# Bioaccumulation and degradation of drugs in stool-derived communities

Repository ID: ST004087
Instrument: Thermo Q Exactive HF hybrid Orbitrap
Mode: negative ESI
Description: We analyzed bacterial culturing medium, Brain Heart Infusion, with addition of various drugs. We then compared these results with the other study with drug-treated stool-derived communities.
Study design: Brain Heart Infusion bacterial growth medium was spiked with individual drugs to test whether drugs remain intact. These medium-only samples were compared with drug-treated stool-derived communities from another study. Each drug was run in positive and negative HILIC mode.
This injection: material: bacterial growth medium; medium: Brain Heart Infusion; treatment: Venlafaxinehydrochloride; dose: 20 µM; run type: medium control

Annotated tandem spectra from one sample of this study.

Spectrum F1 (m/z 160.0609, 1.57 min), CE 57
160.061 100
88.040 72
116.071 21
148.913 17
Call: C6H10NO4-; most likely C6H11NO4 as [M-H]-. No structure assigned. Likely class: Carboxylic acids and derivatives. Estimated probability 0.90.
Peaks: 88.040 C3H6NO2- loss of C3H4O2 | 116.071 C5H10NO2- loss of CO2 | 160.061 C6H10NO4- (precursor)
Structure candidates for C6H11NO4 [M-H]-, most likely first: 0.37 3-(2-carboxyethylamino)propanoic acid, O=C(O)CCNCCC(=O)O | 0.05 2-[(2-methoxyacetyl)amino]propanoic acid, COCC(=O)NC(C)C(=O)O | 0.58 none of these

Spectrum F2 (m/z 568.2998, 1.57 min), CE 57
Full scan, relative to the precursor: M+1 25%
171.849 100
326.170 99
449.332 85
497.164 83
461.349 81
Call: Not annotated.

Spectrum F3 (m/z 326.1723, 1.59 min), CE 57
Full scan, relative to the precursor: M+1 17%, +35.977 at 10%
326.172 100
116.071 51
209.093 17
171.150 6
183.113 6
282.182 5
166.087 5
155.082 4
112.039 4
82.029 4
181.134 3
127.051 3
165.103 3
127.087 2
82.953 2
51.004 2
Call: Ion formula C15H24N3O5-; adduct and structure open. Estimated probability 1.00.
Peaks: 82.029 C4H4NO- | 112.039 C5H6NO2- | 116.071 C5H10NO2- | 127.051 C5H7N2O2- loss of C10H17NO3 | 127.087 C6H11N2O- loss of C9H13NO4 | 155.082 C7H11N2O2- loss of C8H13NO3 | 165.103 C9H13N2O- loss of C6H11NO4 | 166.087 C9H12NO2- loss of C6H12N2O3 | 171.150 C9H19N2O- loss of C6H5NO4 | 181.134 C10H17N2O- loss of C5H7NO4 | 183.113 C9H15N2O2- loss of C6H9NO3 | 209.093 C10H13N2O3- loss of C5H11NO2 | 282.182 C14H24N3O3- loss of CO2 | 326.172 C15H24N3O5- (precursor)
